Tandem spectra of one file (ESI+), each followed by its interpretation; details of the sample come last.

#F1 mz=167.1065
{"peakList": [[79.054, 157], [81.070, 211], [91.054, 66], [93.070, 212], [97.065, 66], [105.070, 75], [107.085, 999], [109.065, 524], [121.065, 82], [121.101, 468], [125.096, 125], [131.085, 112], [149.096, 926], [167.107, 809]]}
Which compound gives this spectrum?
The ion is C10H15O2+. Retention time: 2.6 min.
Fragment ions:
79.054 C6H7+ (loss of C4H8O2)
81.070 C6H9+ (loss of C4H6O2)
91.054 C7H7+ (loss of C3H8O2)
93.070 C7H9+ (loss of C3H6O2)
97.065 C6H9O+ (loss of C4H6O)
105.070 C8H9+ (loss of C2H6O2)
107.085 C8H11+ (loss of C2H4O2)
109.065 C7H9O+ (loss of C3H6O)
121.065 C8H9O+ (loss of C2H6O)
121.101 C9H13+ (loss of CH2O2)
125.096 C8H13O+ (loss of C2H2O)
131.085 C10H11+ (loss of 2 H2O)
149.096 C10H13O+ (loss of H2O)
167.107 C10H15O2+ precursor

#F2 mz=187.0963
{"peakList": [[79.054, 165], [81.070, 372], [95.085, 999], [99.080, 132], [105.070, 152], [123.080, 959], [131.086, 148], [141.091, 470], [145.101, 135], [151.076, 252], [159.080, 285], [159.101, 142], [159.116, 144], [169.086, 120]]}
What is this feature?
Ion C9H15O4+, likely [M+H]+ of C9H14O4; structure open. Retention time: 2.4 min.
Fragment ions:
79.054 C6H7+
81.070 C6H9+
95.085 C7H11+ (loss of C2H4O4)
99.080 C6H11O+ (loss of C3H4O3)
105.070 C8H9+ (loss of CH6O4)
123.080 C8H11O+ (loss of CH2O2 + H2O)
141.091 C8H13O2+ (loss of CH2O2)
151.076 C9H11O2+ (loss of 2 H2O)
159.101 C8H15O3+ (loss of CO)
169.086 C9H13O3+ (loss of H2O)

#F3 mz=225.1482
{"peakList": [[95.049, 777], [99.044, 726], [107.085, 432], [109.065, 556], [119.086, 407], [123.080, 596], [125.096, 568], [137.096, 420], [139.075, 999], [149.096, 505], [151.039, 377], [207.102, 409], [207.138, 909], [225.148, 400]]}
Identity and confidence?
The ion is C13H21O3+. Retention time: 2.6 min.
Fragment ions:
95.049 C6H7O+
99.044 C5H7O2+
107.085 C8H11+
109.065 C7H9O+
119.086 C9H11+
123.080 C8H11O+
125.096 C8H13O+
137.096 C9H13O+ (loss of C4H8O2)
139.075 C8H11O2+ (loss of C5H10O)
149.096 C10H13O+ (loss of C3H8O2)
207.138 C13H19O2+ (loss of H2O)
225.148 C13H21O3+ precursor

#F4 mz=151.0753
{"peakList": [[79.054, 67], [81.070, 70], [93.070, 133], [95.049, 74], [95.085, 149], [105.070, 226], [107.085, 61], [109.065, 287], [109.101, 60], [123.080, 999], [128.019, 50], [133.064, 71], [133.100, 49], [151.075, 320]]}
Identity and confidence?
The ion is C9H11O2+. May be an in-source fragment. Retention time: 2.2 min.
Fragment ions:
79.054 C6H7+ (loss of C3H4O2)
81.070 C6H9+ (loss of C3H2O2)
93.070 C7H9+ (loss of C2H2O2)
95.049 C6H7O+ (loss of C3H4O)
95.085 C7H11+ (loss of C2O2)
105.070 C8H9+ (loss of CH2O2)
107.085 C8H11+ (loss of CO2)
109.065 C7H9O+ (loss of C2H2O)
123.080 C8H11O+ (loss of CO)
133.064 C9H9O+ (loss of H2O)
151.075 C9H11O2+ precursor

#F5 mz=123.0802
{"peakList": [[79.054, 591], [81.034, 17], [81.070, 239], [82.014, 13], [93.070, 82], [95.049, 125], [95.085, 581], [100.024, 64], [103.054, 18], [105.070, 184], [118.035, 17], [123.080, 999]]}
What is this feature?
The ion is C8H11O+. Retention time: 2.3 min.
Fragment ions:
79.054 C6H7+ (loss of C2H4O)
81.070 C6H9+ (loss of C2H2O)
93.070 C7H9+ (loss of CH2O)
95.049 C6H7O+ (loss of C2H4)
95.085 C7H11+ (loss of CO)
105.070 C8H9+ (loss of H2O)
123.080 C8H11O+ precursor

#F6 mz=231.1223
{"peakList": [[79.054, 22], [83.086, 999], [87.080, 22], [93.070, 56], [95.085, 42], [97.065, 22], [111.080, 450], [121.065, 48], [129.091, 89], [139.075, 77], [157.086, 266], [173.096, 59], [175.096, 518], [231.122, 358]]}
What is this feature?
The ion is C11H19O5+. Retention time: 2.5 min.
Candidates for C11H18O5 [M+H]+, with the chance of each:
8-(oxiran-2-ylmethoxy)-8-oxooctanoic acid, O=C(O)CCCCCCC(=O)OCC1CO1: 24%
O=C1CCCCCCC(=O)OC(CO)CO1 (in silico): 3%
something else: 73%
Fragment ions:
83.086 C6H11+
93.070 C7H9+
95.085 C7H11+
111.080 C7H11O+
121.065 C8H9O+
129.091 C7H13O2+
139.075 C8H11O2+ (loss of C3H8O3)
157.086 C8H13O3+ (loss of C3H6O2)
175.096 C8H15O4+ (loss of C3H4O)
231.122 C11H19O5+ precursor

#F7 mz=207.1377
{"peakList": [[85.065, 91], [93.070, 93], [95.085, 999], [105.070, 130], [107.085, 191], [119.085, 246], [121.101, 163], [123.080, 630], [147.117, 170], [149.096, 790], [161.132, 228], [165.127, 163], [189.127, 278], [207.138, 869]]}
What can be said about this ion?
The ion is C13H19O2+. Retention time: 2.4 min.
Fragment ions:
85.065 C5H9O+
93.070 C7H9+
95.085 C7H11+
105.070 C8H9+
107.085 C8H11+
119.085 C9H11+ (loss of C4H8O2)
121.101 C9H13+ (loss of C4H6O2)
123.080 C8H11O+ (loss of C5H8O)
147.117 C11H15+ (loss of C2H4O2)
149.096 C10H13O+ (loss of C3H6O)
161.132 C12H17+ (loss of CH2O2)
165.127 C11H17O+ (loss of C2H2O)
189.127 C13H17O+ (loss of H2O)
207.138 C13H19O2+ precursor

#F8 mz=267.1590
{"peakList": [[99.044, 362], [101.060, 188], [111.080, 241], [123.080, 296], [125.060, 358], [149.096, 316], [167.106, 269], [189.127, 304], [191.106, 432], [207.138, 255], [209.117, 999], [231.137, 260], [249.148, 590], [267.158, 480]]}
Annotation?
The ion is C15H23O4+. Retention time: 2.3 min.
Fragment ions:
99.044 C5H7O2+
101.060 C5H9O2+
111.080 C7H11O+
123.080 C8H11O+
125.060 C7H9O2+
149.096 C10H13O+
167.106 C10H15O2+
189.127 C13H17O+ (loss of C2H6O3)
191.106 C12H15O2+ (loss of C3H8O2)
207.138 C13H19O2+ (loss of C2H4O2)
209.117 C12H17O3+ (loss of C3H6O)
231.137 C15H19O2+ (loss of 2 H2O)
249.148 C15H21O3+ (loss of H2O)
267.158 C15H23O4+ precursor

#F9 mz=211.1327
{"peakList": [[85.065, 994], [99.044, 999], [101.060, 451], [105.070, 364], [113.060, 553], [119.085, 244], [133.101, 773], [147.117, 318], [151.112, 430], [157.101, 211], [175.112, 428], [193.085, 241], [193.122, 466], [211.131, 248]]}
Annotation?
The ion is C12H19O3+. Retention time: 2.6 min.
Fragment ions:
85.065 C5H9O+
99.044 C5H7O2+
101.060 C5H9O2+
105.070 C8H9+
113.060 C6H9O2+ (loss of C6H10O)
119.085 C9H11+ (loss of C3H8O3)
133.101 C10H13+ (loss of C2H6O3)
147.117 C11H15+ (loss of CH2O2 + H2O)
151.112 C10H15O+ (loss of C2H4O2)
157.101 C12H13+ (loss of 3 H2O)
175.112 C12H15O+ (loss of 2 H2O)
193.122 C12H17O2+ (loss of H2O)
211.131 C12H19O3+ precursor

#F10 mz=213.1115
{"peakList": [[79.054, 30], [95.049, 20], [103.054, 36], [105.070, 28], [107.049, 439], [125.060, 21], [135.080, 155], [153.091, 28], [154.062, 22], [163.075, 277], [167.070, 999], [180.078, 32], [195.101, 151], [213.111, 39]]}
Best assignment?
The ion is C11H17O4+. Class: Phenols. Retention time: 2.1 min.
Fragment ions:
107.049 C7H7O+
135.080 C9H11O+ (loss of C2H6O3)
163.075 C10H11O2+ (loss of CH6O2)
167.070 C9H11O3+ (loss of C2H6O)
195.101 C11H15O3+ (loss of H2O)
213.111 C11H17O4+ precursor

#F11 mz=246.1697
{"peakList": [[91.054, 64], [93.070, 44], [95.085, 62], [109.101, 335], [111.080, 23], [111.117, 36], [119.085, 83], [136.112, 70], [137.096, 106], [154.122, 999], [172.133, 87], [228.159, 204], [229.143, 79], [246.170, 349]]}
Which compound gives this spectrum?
The ion is C12H24NO4+. Retention time: 2.5 min.
Fragment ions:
91.054 C7H7+
93.070 C7H9+
95.085 C7H11+
109.101 C8H13+
119.085 C9H11+
136.112 C9H14N+
137.096 C9H13O+
154.122 C9H16NO+ (loss of C3H8O3)
172.133 C9H18NO2+ (loss of C3H6O2)
228.159 C12H22NO3+ (loss of H2O)
229.143 C12H21O4+ (loss of NH3)
246.170 C12H24NO4+ precursor

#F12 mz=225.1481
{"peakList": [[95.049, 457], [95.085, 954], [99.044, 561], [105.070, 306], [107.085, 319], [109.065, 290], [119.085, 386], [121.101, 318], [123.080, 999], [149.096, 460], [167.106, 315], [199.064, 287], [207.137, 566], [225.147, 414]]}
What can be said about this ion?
Ion C13H21O3+, likely [M+H]+ of C13H20O3; structure open. Retention time: 2.4 min.
Fragment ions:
95.049 C6H7O+
95.085 C7H11+
99.044 C5H7O2+
105.070 C8H9+
107.085 C8H11+
109.065 C7H9O+
119.085 C9H11+
121.101 C9H13+
123.080 C8H11O+
149.096 C10H13O+ (loss of C3H8O2)
167.106 C10H15O2+ (loss of C3H6O)
207.137 C13H19O2+ (loss of H2O)
225.147 C13H21O3+ precursor

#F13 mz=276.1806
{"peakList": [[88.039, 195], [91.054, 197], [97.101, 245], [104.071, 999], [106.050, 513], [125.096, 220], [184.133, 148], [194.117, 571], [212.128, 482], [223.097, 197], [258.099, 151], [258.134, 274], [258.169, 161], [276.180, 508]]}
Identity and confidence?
Ion C13H26NO5+, likely [M+H]+ of C13H25NO5; structure open. Retention time: 2.4 min.
Candidates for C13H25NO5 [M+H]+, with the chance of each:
3-hydroxydecanoyl serine, CCCCCCCC(O)CC(=O)NC(CO)C(=O)O: 12%
O=C(CCCCCCCCCO)NC(CO)C(=O)O (in silico): 4%
something else: 84%
Fragment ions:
88.039 C3H6NO2+
91.054 C7H7+
97.101 C7H13+
104.071 C4H10NO2+
106.050 C3H8NO3+
125.096 C8H13O+
184.133 C10H18NO2+ (loss of C3H8O3)
194.117 C11H16NO2+ (loss of C2H10O3)
212.128 C11H18NO3+ (loss of C2H8O2)
258.169 C13H24NO4+ (loss of H2O)
276.180 C13H26NO5+ precursor

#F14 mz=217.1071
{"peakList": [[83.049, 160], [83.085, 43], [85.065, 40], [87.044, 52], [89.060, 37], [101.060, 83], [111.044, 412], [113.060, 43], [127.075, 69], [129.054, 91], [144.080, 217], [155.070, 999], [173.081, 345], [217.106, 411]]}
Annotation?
The ion is C10H17O5+. Retention time: 2.2 min.
Fragment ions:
83.049 C5H7O+
83.085 C6H11+
87.044 C4H7O2+
101.060 C5H9O2+
111.044 C6H7O2+
113.060 C6H9O2+
127.075 C7H11O2+ (loss of C3H6O3)
129.054 C6H9O3+ (loss of C4H8O2)
155.070 C8H11O3+ (loss of C2H6O2)
173.081 C8H13O4+ (loss of C2H4O)
217.106 C10H17O5+ precursor

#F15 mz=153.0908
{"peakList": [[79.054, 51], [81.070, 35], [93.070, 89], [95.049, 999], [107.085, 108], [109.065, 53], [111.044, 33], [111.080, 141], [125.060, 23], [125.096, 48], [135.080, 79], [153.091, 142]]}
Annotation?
The ion is C9H13O2+. Retention time: 2.3 min.
Fragment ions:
79.054 C6H7+ (loss of C3H6O2)
93.070 C7H9+ (loss of C2H4O2)
95.049 C6H7O+ (loss of C3H6O)
107.085 C8H11+ (loss of CH2O2)
109.065 C7H9O+ (loss of C2H4O)
111.080 C7H11O+ (loss of C2H2O)
125.096 C8H13O+ (loss of CO)
135.080 C9H11O+ (loss of H2O)
153.091 C9H13O2+ precursor

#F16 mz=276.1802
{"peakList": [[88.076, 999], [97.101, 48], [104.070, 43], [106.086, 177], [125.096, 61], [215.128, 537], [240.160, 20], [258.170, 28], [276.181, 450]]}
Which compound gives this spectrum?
Ion C13H26NO5+, likely [M+H]+ of C13H25NO5; structure open. Retention time: 2.5 min.
Candidates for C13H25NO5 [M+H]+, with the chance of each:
O=C(O)CCCCCCCC(=O)OCCNCCO (in silico): 20%
something else: 80%
Fragment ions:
88.076 C4H10NO+
97.101 C7H13+
104.070 C4H10NO2+
106.086 C4H12NO2+
125.096 C8H13O+
215.128 C11H19O4+ (loss of C2H7NO)
276.181 C13H26NO5+ precursor

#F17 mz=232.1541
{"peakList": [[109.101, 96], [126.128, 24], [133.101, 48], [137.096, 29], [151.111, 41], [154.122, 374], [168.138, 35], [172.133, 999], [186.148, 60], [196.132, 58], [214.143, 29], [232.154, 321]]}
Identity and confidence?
The ion is C11H22NO4+. Retention time: 2.2 min.
Fragment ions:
109.101 C8H13+
133.101 C10H13+ (loss of CH9NO4)
151.111 C10H15O+ (loss of CH7NO3)
154.122 C9H16NO+ (loss of C2H6O3)
172.133 C9H18NO2+ (loss of C2H4O2)
186.148 C10H20NO2+ (loss of CH2O2)
232.154 C11H22NO4+ precursor

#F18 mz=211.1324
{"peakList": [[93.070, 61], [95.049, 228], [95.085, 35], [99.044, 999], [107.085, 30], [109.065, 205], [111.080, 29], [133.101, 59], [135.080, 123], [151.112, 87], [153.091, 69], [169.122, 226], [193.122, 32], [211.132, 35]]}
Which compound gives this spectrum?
The ion is C12H19O3+. Retention time: 2.2 min.
Fragment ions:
93.070 C7H9+
95.049 C6H7O+
99.044 C5H7O2+
109.065 C7H9O+
133.101 C10H13+ (loss of C2H6O3)
135.080 C9H11O+ (loss of C3H8O2)
151.112 C10H15O+ (loss of C2H4O2)
153.091 C9H13O2+ (loss of C3H6O)
169.122 C10H17O2+ (loss of C2H2O)
211.132 C12H19O3+ precursor

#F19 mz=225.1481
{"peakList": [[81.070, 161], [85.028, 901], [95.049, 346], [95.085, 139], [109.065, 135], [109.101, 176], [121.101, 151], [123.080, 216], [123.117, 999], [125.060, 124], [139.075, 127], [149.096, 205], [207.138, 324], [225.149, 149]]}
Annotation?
The ion is C13H21O3+. Retention time: 2.2 min.
Fragment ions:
81.070 C6H9+
85.028 C4H5O2+
95.049 C6H7O+
95.085 C7H11+
109.065 C7H9O+
109.101 C8H13+
121.101 C9H13+
123.080 C8H11O+
123.117 C9H15+
125.060 C7H9O2+
139.075 C8H11O2+ (loss of C5H10O)
149.096 C10H13O+ (loss of C3H8O2)
207.138 C13H19O2+ (loss of H2O)
225.149 C13H21O3+ precursor

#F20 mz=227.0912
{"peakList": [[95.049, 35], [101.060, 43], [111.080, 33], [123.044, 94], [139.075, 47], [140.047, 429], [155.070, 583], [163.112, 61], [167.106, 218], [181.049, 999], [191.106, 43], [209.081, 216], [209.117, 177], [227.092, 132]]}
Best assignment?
Ion C11H15O5+, likely [M+H]+ of C11H14O5; structure open. Class: Organooxygen compounds. Retention time: 2.3 min.
Candidates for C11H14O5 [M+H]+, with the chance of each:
COc1cc(C(=O)CCO)cc(OC)c1O: 40%
something else: 60%
Fragment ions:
101.060 C5H9O2+
123.044 C7H7O2+
139.075 C8H11O2+ (loss of C3H4O3)
140.047 C7H8O3+•
155.070 C8H11O3+ (loss of C3H4O2)
181.049 C9H9O4+ (loss of C2H6O)
209.081 C11H13O4+ (loss of H2O)
227.092 C11H15O5+ precursor

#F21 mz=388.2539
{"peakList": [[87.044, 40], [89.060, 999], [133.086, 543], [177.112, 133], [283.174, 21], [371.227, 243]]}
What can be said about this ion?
Octaethylene glycol, OCCOCCOCCOCCOCCOCCOCCOCCO; C16H34O9, [M+NH4]+. No standard was run. Class: Organooxygen compounds. Retention time: 2.4 min.
Candidates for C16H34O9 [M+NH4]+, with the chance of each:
Octaethylene glycol, OCCOCCOCCOCCOCCOCCOCCOCCO: 91%
something else: 9%
Fragment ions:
89.060 C4H9O2+
133.086 C6H13O3+
177.112 C8H17O4+
371.227 C16H35O9+ (loss of NH3)

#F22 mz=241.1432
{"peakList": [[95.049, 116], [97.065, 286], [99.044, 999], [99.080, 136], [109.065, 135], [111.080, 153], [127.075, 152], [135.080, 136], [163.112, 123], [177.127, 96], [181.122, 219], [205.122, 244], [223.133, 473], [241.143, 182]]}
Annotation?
The ion is C13H21O4+. Retention time: 2.5 min.
Fragment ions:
95.049 C6H7O+
97.065 C6H9O+
99.044 C5H7O2+
99.080 C6H11O+
109.065 C7H9O+
111.080 C7H11O+
127.075 C7H11O2+
135.080 C9H11O+
163.112 C11H15O+ (loss of C2H6O3)
177.127 C12H17O+ (loss of CH2O2 + H2O)
181.122 C11H17O2+ (loss of C2H4O2)
205.122 C13H17O2+ (loss of 2 H2O)
223.133 C13H19O3+ (loss of H2O)
241.143 C13H21O4+ precursor

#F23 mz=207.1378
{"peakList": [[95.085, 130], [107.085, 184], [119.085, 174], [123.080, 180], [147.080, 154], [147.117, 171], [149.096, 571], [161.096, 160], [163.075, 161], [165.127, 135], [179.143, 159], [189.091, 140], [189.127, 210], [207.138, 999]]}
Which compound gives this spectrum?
The ion is C13H19O2+. Retention time: 2.6 min.
Fragment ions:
95.085 C7H11+
107.085 C8H11+
119.085 C9H11+ (loss of C4H8O2)
123.080 C8H11O+ (loss of C5H8O)
147.080 C10H11O+ (loss of C3H8O)
147.117 C11H15+ (loss of C2H4O2)
149.096 C10H13O+ (loss of C3H6O)
161.096 C11H13O+ (loss of C2H6O)
163.075 C10H11O2+ (loss of C3H8)
165.127 C11H17O+ (loss of C2H2O)
179.143 C12H19O+ (loss of CO)
189.127 C13H17O+ (loss of H2O)
207.138 C13H19O2+ precursor

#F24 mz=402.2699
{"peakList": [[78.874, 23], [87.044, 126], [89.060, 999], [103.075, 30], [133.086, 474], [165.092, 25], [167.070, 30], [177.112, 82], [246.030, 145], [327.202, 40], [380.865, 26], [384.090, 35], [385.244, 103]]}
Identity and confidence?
Ion C17H40NO9+, likely [M+NH4]+ of C17H36O9; structure open. Class: Organooxygen compounds. Retention time: 2.7 min.
Candidates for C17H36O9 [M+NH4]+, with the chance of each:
COCCOCCOCCOCCOCCOCCOCCOCCO: 23%
OCCOCCOCCOCCCOCCOCCOCCOCCO (in silico): 6%
OCCOCCOCCCOCCOCCOCCOCCOCCO (in silico): 3%
something else: 68%
Fragment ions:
87.044 C4H7O2+
89.060 C4H9O2+
133.086 C6H13O3+
177.112 C8H17O4+
327.202 C14H31O8+ (loss of C3H9NO)
385.244 C17H37O9+ (loss of NH3)

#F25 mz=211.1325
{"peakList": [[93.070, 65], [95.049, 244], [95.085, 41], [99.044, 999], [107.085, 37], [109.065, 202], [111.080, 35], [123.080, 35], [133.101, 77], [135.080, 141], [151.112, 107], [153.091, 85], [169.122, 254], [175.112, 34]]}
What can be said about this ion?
The ion is C12H19O3+. Retention time: 2.0 min.
Fragment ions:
93.070 C7H9+
95.049 C6H7O+
95.085 C7H11+
99.044 C5H7O2+
109.065 C7H9O+
133.101 C10H13+ (loss of C2H6O3)
135.080 C9H11O+ (loss of C3H8O2)
151.112 C10H15O+ (loss of C2H4O2)
153.091 C9H13O2+ (loss of C3H6O)
169.122 C10H17O2+ (loss of C2H2O)

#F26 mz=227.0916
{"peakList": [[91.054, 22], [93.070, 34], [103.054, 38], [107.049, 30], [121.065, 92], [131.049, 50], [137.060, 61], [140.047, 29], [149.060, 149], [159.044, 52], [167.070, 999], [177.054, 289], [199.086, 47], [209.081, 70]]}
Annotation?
Ion C11H15O5+, likely [M+H]+ of C11H14O5; structure open. Retention time: 2.5 min.
Fragment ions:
121.065 C8H9O+
131.049 C9H7O+ (loss of C2H8O4)
137.060 C8H9O2+ (loss of C3H6O3)
149.060 C9H9O2+ (loss of C2H6O3)
159.044 C10H7O2+ (loss of CH8O3)
167.070 C9H11O3+ (loss of C2H4O2)
177.054 C10H9O3+ (loss of CH6O2)
209.081 C11H13O4+ (loss of H2O)

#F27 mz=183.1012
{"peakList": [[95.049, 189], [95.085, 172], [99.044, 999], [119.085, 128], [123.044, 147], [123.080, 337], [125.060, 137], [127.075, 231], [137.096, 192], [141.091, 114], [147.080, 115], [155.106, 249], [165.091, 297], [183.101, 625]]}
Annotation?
The ion is C10H15O3+. Retention time: 2.5 min.
Fragment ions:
95.049 C6H7O+ (loss of C4H8O2)
95.085 C7H11+ (loss of C3H4O3)
99.044 C5H7O2+ (loss of C5H8O)
119.085 C9H11+ (loss of CH2O2 + H2O)
123.044 C7H7O2+ (loss of C3H8O)
123.080 C8H11O+ (loss of C2H4O2)
125.060 C7H9O2+ (loss of C3H6O)
127.075 C7H11O2+ (loss of C3H4O)
137.096 C9H13O+ (loss of CH2O2)
141.091 C8H13O2+ (loss of C2H2O)
147.080 C10H11O+ (loss of 2 H2O)
155.106 C9H15O2+ (loss of CO)
165.091 C10H13O2+ (loss of H2O)
183.101 C10H15O3+ precursor

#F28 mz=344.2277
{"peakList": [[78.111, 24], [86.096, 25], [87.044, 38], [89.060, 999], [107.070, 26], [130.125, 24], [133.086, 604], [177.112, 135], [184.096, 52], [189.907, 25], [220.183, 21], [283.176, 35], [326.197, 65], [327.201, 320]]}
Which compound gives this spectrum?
heptaethylene glycol, OCCOCCOCCOCCOCCOCCOCCO; C14H30O8, [M+NH4]+. No standard was run. Class: Organooxygen compounds. Retention time: 2.3 min.
Candidates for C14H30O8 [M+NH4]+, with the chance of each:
heptaethylene glycol, OCCOCCOCCOCCOCCOCCOCCO: 95%
something else: 5%
Fragment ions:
89.060 C4H9O2+
133.086 C6H13O3+
177.112 C8H17O4+
184.096 C9H14NO3+
327.201 C14H31O8+ (loss of NH3)

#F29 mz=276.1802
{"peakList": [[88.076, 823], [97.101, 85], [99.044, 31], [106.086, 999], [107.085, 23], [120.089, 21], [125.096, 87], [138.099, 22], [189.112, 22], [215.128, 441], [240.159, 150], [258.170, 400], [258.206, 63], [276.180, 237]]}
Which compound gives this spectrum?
Ion C13H26NO5+, likely [M+H]+ of C13H25NO5; structure open. Retention time: 2.6 min.
Candidates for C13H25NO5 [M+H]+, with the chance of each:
O=C(O)CCCCCCCC(=O)OCCNCCO (in silico): 19%
O=C(O)CCCCCCCC(=O)N(CCO)CCO (in silico): 5%
something else: 76%
Fragment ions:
88.076 C4H10NO+
97.101 C7H13+
106.086 C4H12NO2+
125.096 C8H13O+
215.128 C11H19O4+ (loss of C2H7NO)
240.159 C13H22NO3+ (loss of 2 H2O)
258.170 C13H24NO4+ (loss of H2O)
276.180 C13H26NO5+ precursor

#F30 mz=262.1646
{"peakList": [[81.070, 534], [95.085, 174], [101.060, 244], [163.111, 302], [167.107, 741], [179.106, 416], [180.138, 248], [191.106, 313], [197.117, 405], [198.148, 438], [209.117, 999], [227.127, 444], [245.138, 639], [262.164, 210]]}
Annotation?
The ion is C12H24NO5+. Retention time: 2.3 min.
Fragment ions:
81.070 C6H9+
95.085 C7H11+
101.060 C5H9O2+
163.111 C11H15O+ (loss of CH9NO4)
167.107 C10H15O2+ (loss of C2H9NO3)
179.106 C11H15O2+ (loss of CH9NO3)
180.138 C11H18NO+ (loss of CH6O4)
191.106 C12H15O2+ (loss of H9NO3)
197.117 C11H17O3+ (loss of CH7NO2)
198.148 C11H20NO2+ (loss of CH2O2 + H2O)
209.117 C12H17O3+ (loss of 2 H2O + NH3)
227.127 C12H19O4+ (loss of H2O + NH3)
245.138 C12H21O5+ (loss of NH3)
262.164 C12H24NO5+ precursor

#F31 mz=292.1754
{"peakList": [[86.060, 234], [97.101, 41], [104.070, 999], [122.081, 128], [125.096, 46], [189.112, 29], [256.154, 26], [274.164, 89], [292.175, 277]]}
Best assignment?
Ion C13H26NO6+, likely [M+H]+ of C13H25NO6; structure open. Retention time: 2.4 min.
Candidates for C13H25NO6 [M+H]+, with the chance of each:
O=C(O)CCCCCCCC(=O)NC(CO)(CO)CO (in silico): 20%
something else: 80%
Fragment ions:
86.060 C4H8NO+
97.101 C7H13+
104.070 C4H10NO2+
122.081 C4H12NO3+
125.096 C8H13O+
274.164 C13H24NO5+ (loss of H2O)
292.175 C13H26NO6+ precursor

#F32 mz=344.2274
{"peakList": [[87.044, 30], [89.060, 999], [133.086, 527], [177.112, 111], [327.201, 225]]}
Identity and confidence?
heptaethylene glycol, OCCOCCOCCOCCOCCOCCOCCO; C14H30O8, [M+NH4]+. No standard was run. Class: Organooxygen compounds. Retention time: 2.2 min.
Candidates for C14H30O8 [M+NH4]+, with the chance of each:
heptaethylene glycol, OCCOCCOCCOCCOCCOCCOCCO: 96%
something else: 4%
Fragment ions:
89.060 C4H9O2+
133.086 C6H13O3+
177.112 C8H17O4+
327.201 C14H31O8+ (loss of NH3)

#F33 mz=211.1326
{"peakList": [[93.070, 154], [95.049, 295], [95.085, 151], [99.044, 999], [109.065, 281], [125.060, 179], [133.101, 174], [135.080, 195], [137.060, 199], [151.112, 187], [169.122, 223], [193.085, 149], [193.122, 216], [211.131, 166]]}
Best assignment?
The ion is C12H19O3+. Retention time: 2.3 min.
Fragment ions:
93.070 C7H9+
95.049 C6H7O+
95.085 C7H11+
99.044 C5H7O2+
109.065 C7H9O+
125.060 C7H9O2+ (loss of C5H10O)
133.101 C10H13+ (loss of C2H6O3)
135.080 C9H11O+ (loss of C3H8O2)
137.060 C8H9O2+ (loss of C4H10O)
151.112 C10H15O+ (loss of C2H4O2)
169.122 C10H17O2+ (loss of C2H2O)
193.122 C12H17O2+ (loss of H2O)
211.131 C12H19O3+ precursor

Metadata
Source given for the study: Homo sapiens
Instrument: Q Exactive
Study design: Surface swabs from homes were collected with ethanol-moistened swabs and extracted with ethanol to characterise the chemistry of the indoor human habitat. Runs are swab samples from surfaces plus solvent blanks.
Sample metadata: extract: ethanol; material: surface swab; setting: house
Study: Homechem LCMS data
Keywords: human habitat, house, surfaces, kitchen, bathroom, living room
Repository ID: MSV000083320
